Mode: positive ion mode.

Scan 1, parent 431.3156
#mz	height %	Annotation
55.0184	12	C3H3O+
69.0702	39	C5H9+
81.0702	40	C6H9+
83.0858	46	C6H11+
90.9768	17
93.0700	34	C7H9+
95.0858	31	C7H11+
107.0856	36	C8H11+
109.1013	17	C8H13+
111.0805	22	C7H11O+
121.1010	21	C9H13+
149.1327	41	C11H17+
263.1637	21	C16H23O3+
431.3160	100	C27H43O4+ (precursor)
Annotation: Ion formula C27H43O4+; adduct and structure open. Retention time: 374 s.

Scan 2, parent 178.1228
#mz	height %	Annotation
58.0657	16	C3H8N+
88.0217	18
90.9473	4
91.0544	18	C7H7+ loss of C4H9NO
102.9484	9
119.0493	56	C8H7O+ loss of C3H9N
121.1017	4	C9H13+ loss of C2H3NO
142.9674	5
148.1544	4
155.9750	24
178.1226	100	C11H16NO+ (precursor)
Annotation: Ion formula C11H16NO+; adduct and structure open. Retention time: 375 s.
Possible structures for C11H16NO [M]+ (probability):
trimethyl(phenacyl)azanium, C[N+](C)(C)CC(=O)c1ccccc1: 0.23
(3-formylphenyl)methyl-trimethylazanium, C[N+](C)(C)Cc1cccc(C=O)c1: 0.18
(2-formylphenyl)methyl-trimethylazanium, C[N+](C)(C)Cc1ccccc1C=O: 0.17
(4-formylphenyl)methyl-trimethylazanium, C[N+](C)(C)Cc1ccc(C=O)cc1: 0.04
not listed: 0.38

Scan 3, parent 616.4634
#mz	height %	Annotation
57.0706	8	C4H9+
71.0861	28	C5H11+
85.1017	12	C6H13+
87.0444	9	C4H7O2+
89.0599	100	C4H9O2+
108.9198	6
133.0861	51	C6H13O3+
177.1134	7
188.8545	6
371.6678	7
471.4711	6
587.1399	8
Annotation: Ion C30H66NO11+, likely [M+NH4]+ of C30H62O11; structure open. Class: Organooxygen compounds. Retention time: 377 s.
Possible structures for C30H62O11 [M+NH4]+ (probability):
CCCCCCCCCCOCCOCCOCCOCCOCCOCCOCCOCCOCCOCCO: 0.46
not listed: 0.54

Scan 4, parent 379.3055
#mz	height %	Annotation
57.0705	28	C4H9+
71.0859	24	C5H11+
73.0652	4
83.0854	2
85.1013	25	C6H13+
89.0599	100	C4H9O2+
99.1168	2
133.0861	35	C6H13O3+
177.1123	3
239.1495	4	C10H23O6+
301.2156	3
379.3000	3
Annotation: Ion formula C20H43O6+; adduct and structure open. Class: Organooxygen compounds. Retention time: 379 s.

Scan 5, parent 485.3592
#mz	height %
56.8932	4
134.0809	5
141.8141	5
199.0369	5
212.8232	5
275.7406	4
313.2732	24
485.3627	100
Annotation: Unassigned. Retention time: 386 s.

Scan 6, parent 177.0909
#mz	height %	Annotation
58.0657	8
88.0219	16
119.0494	27	C8H7O+ loss of C3H6O
121.0655	8	C8H9O+ loss of C3H4O
121.1018	6	C9H13+ loss of C2O2
149.0965	18	C10H13O+ loss of CO
157.8207	4
177.0912	100	C11H13O2+ (precursor)
Annotation: Ion formula C11H13O2+; adduct and structure open. Retention time: 390 s.

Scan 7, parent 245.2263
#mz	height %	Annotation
67.0545	7	C5H7+
81.0702	13	C6H9+
95.0860	12	C7H11+
105.0705	7	C8H9+
109.1015	8	C8H13+
121.1012	11	C9H13+
133.1014	29	C10H13+
147.1174	15	C11H15+ loss of C7H14
149.1328	8	C11H17+ loss of C7H12
150.8113	7
161.1331	14	C12H17+ loss of C6H12
163.1486	9	C12H19+ loss of C6H10
189.1643	10	C14H21+ loss of C4H8
245.2269	100	C18H29+ (precursor)
Annotation: Ion formula C18H29+; adduct and structure open. Retention time: 391 s.
Possible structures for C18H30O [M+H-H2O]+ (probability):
octadeca-7,9,12,15-tetraen-6-ol, CCC=CCC=CCC=CC=CC(O)CCCCC: 0.30
octadeca-6,10,12,15-tetraen-9-ol, CCC=CCC=CC=CC(O)CC=CCCCCC: 0.19
octadeca-4,6,9,12-tetraen-3-ol, CCCCCC=CCC=CCC=CC=CC(O)CC: 0.08
octadeca-3,5,9,12-tetraen-7-ol, CCC=CC=CC(O)CC=CCC=CCCCCC: 0.04
not listed: 0.39

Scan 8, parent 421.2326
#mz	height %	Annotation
59.0126	2
80.9480	4
90.9767	4
122.9943	2
141.0895	3	C6H14NaO2+
146.9819	48	C2H5NaO4P+
203.0445	10	C6H13NaO4P+
216.9224	3
221.0556	17	C6H15NaO5P+
321.1441	28	C12H27NaO6P+
421.2330	100	C18H39NaO7P+ (precursor)
Annotation: Ion C18H39NaO7P+, likely [M+Na]+ of C18H39O7P; structure open. Retention time: 392 s.
Possible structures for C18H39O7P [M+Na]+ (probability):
Tri(butoxyethyl)phosphate, CCCCOCCOP(=O)(OCCOCCCC)OCCOCCCC: 0.17
not listed: 0.83

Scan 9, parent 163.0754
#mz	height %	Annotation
100.0244	11
105.0336	100	C7H5O+ loss of C3H6O
106.0370	2
113.9637	9
131.9747	2
140.9728	2
163.0756	26	C10H11O2+ (precursor)
Annotation: Ion formula C10H11O2+; adduct and structure open. Retention time: 394 s.
Possible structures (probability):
3-hydroxypropyl benzoate, O=C(OCCCO)c1ccccc1 as [M+H-H2O]+: 0.04
Benzoylacetone, CC(=O)CC(=O)c1ccccc1 as [M+H]+: 0.04
Allyl benzoate, C=CCOC(=O)c1ccccc1 as [M+H]+: 0.04
not listed: 0.88

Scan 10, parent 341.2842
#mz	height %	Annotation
81.0700	10	C6H9+
95.0856	9	C7H11+
105.0696	6	C8H9+
109.1013	23	C8H13+
121.1012	8	C9H13+
135.1172	10	C10H15+
149.1332	7	C11H17+
159.1170	7	C12H15+
175.1484	7	C13H19+
213.1647	11	C16H21+
267.2115	6	C20H27+ loss of C4H10O
323.2740	91	C24H35+ loss of H2O
324.2781	8
341.2851	100	C24H37O+ (precursor)
Annotation: Ion formula C24H37O+; adduct and structure open. Retention time: 396 s.

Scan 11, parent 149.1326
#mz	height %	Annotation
69.0702	5	C5H9+ loss of C6H8
79.0546	14	C6H7+ loss of C5H10
81.0702	32	C6H9+ loss of C5H8
91.0543	5	C7H7+ loss of C4H10
93.0699	75	C7H9+ loss of C4H8
98.9578	6
107.0857	49	C8H11+ loss of C3H6
119.1034	7
121.0289	14
121.1014	42	C9H13+ loss of C2H4
149.1328	100	C11H17+ (precursor)
Annotation: Ion formula C11H17+; adduct and structure open. Retention time: 397 s.

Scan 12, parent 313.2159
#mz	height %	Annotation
57.0704	13	C4H9+
71.0860	14	C5H11+
81.0703	5	C6H9+
83.0858	4	C6H11+
85.1015	11	C6H13+
95.0856	9	C7H11+
155.0859	5	C12H11+
159.1171	12	C12H15+
185.0959	4	C13H13O+
197.1326	5	C15H17+
211.1482	17	C16H19+
253.1956	100	C19H25+ loss of C2H4O2
254.1982	9
313.2134	17	C21H29O2+ (precursor)
Annotation: Ion formula C21H29O2+; adduct and structure open. Class: Prenol lipids. Retention time: 399 s.

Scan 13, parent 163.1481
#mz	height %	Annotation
67.0547	11	C5H7+ loss of C7H12
79.0545	14	C6H7+ loss of C6H12
81.0701	45	C6H9+ loss of C6H10
83.0858	6	C6H11+ loss of C6H8
93.0701	30	C7H9+ loss of C5H10
95.0856	31	C7H11+ loss of C5H8
100.0246	18
105.0339	20
107.0856	61	C8H11+ loss of C4H8
113.9639	17
118.0348	6
121.1014	36	C9H13+ loss of C3H6
131.9742	6
163.1485	100	C12H19+ (precursor)
Annotation: Ion formula C12H19+; adduct and structure open. Retention time: 404 s.

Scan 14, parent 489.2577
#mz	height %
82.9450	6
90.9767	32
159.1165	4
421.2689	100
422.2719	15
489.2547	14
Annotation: Not annotated. Retention time: 406 s.

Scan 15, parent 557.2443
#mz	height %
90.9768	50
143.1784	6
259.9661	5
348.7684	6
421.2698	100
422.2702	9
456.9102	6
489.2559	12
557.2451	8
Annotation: No annotation. Retention time: 406 s.

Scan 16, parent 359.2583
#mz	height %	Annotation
81.0701	11	C6H9+
95.0858	12	C7H11+
107.0859	4
135.0808	10	C9H11O+
135.1169	10	C10H15+
149.1323	4	C11H17+
151.0756	58	C9H11O2+
175.1123	23	C12H15O+
177.0913	28	C11H13O2+
187.1122	6	C13H15O+
189.1278	14	C13H17O+
191.1069	100	C12H15O2+
205.1229	28	C13H17O2+
359.2578	21	C23H35O3+ (precursor)
Annotation: Ion formula C23H35O3+; adduct and structure open. Retention time: 409 s.

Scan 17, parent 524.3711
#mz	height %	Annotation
60.0815	3
86.0965	20	C5H12N+
91.9111	2
104.1071	90	C5H14NO+
125.0006	7	C2H6O4P+
184.0736	100	C5H15NO4P+
506.3609	3
524.3729	11	C26H55NO7P+ (precursor)
Annotation: LPC 18:0, C26H54NO7P, [M+H]+; lysophosphatidylcholine by its class-specific fragments. Retention time: 411 s.

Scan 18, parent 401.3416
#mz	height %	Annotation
71.0862	8	C5H11+
81.0705	9	C6H9+
93.0703	7	C7H9+
95.0858	16	C7H11+
97.0652	8	C6H9O+
109.1013	14	C8H13+
121.1016	8	C9H13+
133.1015	20	C10H13+
157.1012	18	C12H13+
163.1120	7	C11H15O+
365.3210	19	C27H41+ loss of 2 H2O
383.3311	100	C27H43O+ loss of H2O
384.3342	14
401.3439	19	C27H45O2+ (precursor)
Annotation: Ion formula C27H45O2+; adduct and structure open. Class: Steroids and steroid derivatives. Retention time: 414 s.

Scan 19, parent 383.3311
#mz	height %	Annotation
81.0703	15	C6H9+
83.0856	14	C6H11+
93.0701	9	C7H9+
95.0857	34	C7H11+
105.0703	11	C8H9+
109.0659	9	C7H9O+
109.1013	30	C8H13+
133.1018	17	C10H13+
135.1173	10	C10H15+
157.1016	18	C12H13+
159.1165	13	C12H15+
211.1487	9	C16H19+
365.3214	35	C27H41+ loss of H2O
383.3316	100	C27H43O+ (precursor)
Annotation: Ion formula C27H43O+; adduct and structure open. Class: Steroids and steroid derivatives. Retention time: 414 s.

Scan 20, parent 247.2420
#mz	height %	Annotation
67.0546	18	C5H7+
79.0549	12	C6H7+
81.0702	33	C6H9+
93.0699	30	C7H9+
95.0857	38	C7H11+
107.0858	26	C8H11+
109.1013	24	C8H13+
121.1015	50	C9H13+
124.0872	42
135.1171	55	C10H15+
149.1330	36	C11H17+ loss of C7H14
163.1484	26	C12H19+ loss of C6H12
177.1647	16	C13H21+ loss of C5H10
247.2423	100	C18H31+ (precursor)
Annotation: Ion formula C18H31+; adduct and structure open. Retention time: 418 s.

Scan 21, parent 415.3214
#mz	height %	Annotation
57.0704	13	C4H9+
93.0703	15	C7H9+
95.0856	33	C7H11+
107.0857	23	C8H11+
121.1018	13	C9H13+
171.1176	26	C13H15+
199.1483	24	C15H19+
211.1475	23	C16H19+
225.1637	14	C17H21+
285.1860	13	C19H25O2+
355.2999	26	C25H39O+ loss of C2H4O2
379.3004	13	C27H39O+ loss of 2 H2O
397.3116	67	C27H41O2+ loss of H2O
415.3209	100	C27H43O3+ (precursor)
Annotation: Ion formula C27H43O3+; adduct and structure open. Retention time: 418 s.

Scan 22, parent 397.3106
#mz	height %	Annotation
57.0705	23	C4H9+
71.0860	28	C5H11+
95.0857	27	C7H11+
105.0701	32	C8H9+
107.0856	21	C8H11+
109.1014	23	C8H13+
131.0856	21	C10H11+
157.1017	23	C12H13+
183.1169	26	C14H15+
185.1330	28	C14H17+
225.1651	22
285.1860	22	C19H25O2+
351.3065	22
397.3104	100	C27H41O2+ (precursor)
Annotation: Ion formula C27H41O2+; adduct and structure open. Retention time: 418 s.

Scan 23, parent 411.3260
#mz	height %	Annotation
71.0862	22	C5H11+
95.0861	20	C7H11+
107.0859	20	C8H11+
109.1018	17	C8H13+
121.1023	8
149.0970	17	C10H13O+
159.0816	20	C11H11O+
173.0967	21	C12H13O+
199.1121	9	C14H15O+
281.1906	10	C20H25O+
285.1852	29	C19H25O2+
285.2218	36	C20H29O+
299.2002	32	C20H27O2+
411.3262	100	C28H43O2+ (precursor)
Annotation: Ion formula C28H43O2+; adduct and structure open. Retention time: 420 s.

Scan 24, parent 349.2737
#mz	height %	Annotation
81.0703	6	C6H9+
95.0860	5	C7H11+
123.0808	23	C8H11O+
179.1432	52	C12H19O+
234.1527	4
293.2115	16	C18H29O3+ loss of C4H8
331.2665	7
349.2741	100	C22H37O3+ (precursor)
Annotation: Ion formula C22H37O3+; adduct and structure open. Retention time: 421 s.

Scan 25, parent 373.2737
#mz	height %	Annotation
90.9769	10
91.9104	6
95.0854	6	C7H11+
109.1013	8	C8H13+
137.0597	64	C8H9O2+
147.0800	8	C10H11O+
161.0965	11	C11H13O+
163.0754	43	C10H11O2+
175.1125	22	C12H15O+
177.0912	100	C11H13O2+
191.1065	59	C12H15O2+
283.2638	7
327.2688	7	C23H35O+ loss of CH2O2
373.2727	23	C24H37O3+ (precursor)
Annotation: Ion formula C24H37O3+; adduct and structure open. Retention time: 425 s.

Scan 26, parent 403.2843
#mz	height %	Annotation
117.1367	6
132.1478	6
151.0755	100	C9H11O2+
177.0914	22	C11H13O2+
191.0796	6
191.1069	37	C12H15O2+
205.1229	31	C13H17O2+
320.0342	6
Annotation: Ion formula C25H39O4+; adduct and structure open. Retention time: 428 s.

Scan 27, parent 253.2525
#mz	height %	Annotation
57.0704	100	C4H9+
67.0546	30	C5H7+
69.0704	21	C5H9+
71.0858	82	C5H11+
81.0703	57	C6H9+
83.0857	11	C6H11+
91.9142	6
95.0856	38	C7H11+
97.1017	9	C7H13+
109.1013	27	C8H13+
123.1170	39	C9H15+
141.1276	51	C9H17O+
193.9006	5
253.2529	11	C17H33O+ (precursor)
Annotation: Ion formula C17H33O+; adduct and structure open. Class: Fatty Acyls. Retention time: 429 s.

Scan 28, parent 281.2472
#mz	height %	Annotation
55.0548	26	C4H7+
57.0704	78	C4H9+
67.0546	41	C5H7+
69.0703	30	C5H9+
71.0859	92	C5H11+
79.0545	25	C6H7+
81.0702	100	C6H9+
83.0858	38	C6H11+
95.0856	47	C7H11+
97.1012	25	C7H13+
107.0856	36	C8H11+
109.1013	41	C8H13+
123.1171	33	C9H15+
141.1275	56	C9H17O+
Annotation: Ion formula C18H33O2+; adduct and structure open. Class: Fatty Acyls. Retention time: 430 s.

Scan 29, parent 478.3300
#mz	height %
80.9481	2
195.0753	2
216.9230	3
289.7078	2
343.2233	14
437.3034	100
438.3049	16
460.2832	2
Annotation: Unassigned. Retention time: 432 s.

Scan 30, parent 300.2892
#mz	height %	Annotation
57.0703	3	C4H9+
62.0605	100	C2H8NO+
71.0859	4	C5H11+
85.1015	3	C6H13+
109.1014	4	C8H13+
123.1168	4	C9H15+
133.1015	3
161.1327	3
199.1485	3
251.1013	3
275.9329	3
282.2773	4
283.2641	11	C18H35O2+ loss of NH3
300.2889	12	C18H38NO2+ (precursor)
Annotation: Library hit: Palmitoylethanolamide; C18H37NO2; [M+H]+; CCCCCCCCCCCCCCCC(=O)NCCO. Branching and double-bond position are not determined by this spectrum. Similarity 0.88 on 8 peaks. Retention time: 434 s.

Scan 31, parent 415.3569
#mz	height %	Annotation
95.0855	33	C7H11+
109.1013	31	C8H13+
111.0805	32	C7H11O+
119.0856	38	C9H11+
123.1169	16	C9H15+
133.1013	17	C10H13+
135.1169	18	C10H15+
137.0962	19	C9H13O+
147.1169	21	C11H15+
171.1170	29	C13H15+
379.3360	44	C28H43+ loss of 2 H2O
397.3468	100	C28H45O+ loss of H2O
398.3518	18
415.3580	19	C28H47O2+ (precursor)
Annotation: Ion C28H47O2+, likely [M+H]+ of C28H46O2; structure open. Class: Steroids and steroid derivatives. Retention time: 441 s.

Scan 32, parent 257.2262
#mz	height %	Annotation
80.9485	10
109.1014	9	C8H13+
120.9877	7
123.1177	7	C9H15+
133.1019	7	C10H13+
135.1176	8	C10H15+
140.0687	12
146.1803	7
147.1169	8	C11H15+
161.1320	8	C12H17+ loss of C7H12
175.1487	37	C13H19+ loss of C6H10
187.1491	30	C14H19+ loss of C5H10
201.1638	10	C15H21+ loss of C4H8
257.2268	100	C19H29+ (precursor)
Annotation: Ion formula C19H29+; adduct and structure open. Retention time: 450 s.

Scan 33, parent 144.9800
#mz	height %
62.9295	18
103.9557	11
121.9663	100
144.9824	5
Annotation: No annotation. Retention time: 452 s.

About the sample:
Organism or sample type: Rattus norvegicus
MS platform: Q Exactive
Preparation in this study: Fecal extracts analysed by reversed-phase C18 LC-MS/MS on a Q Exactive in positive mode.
Sample metadata: setting: normal light-dark cycle; material: feces; treatment: prebiotic diet
Study: ONR Primary - Rat - fecal
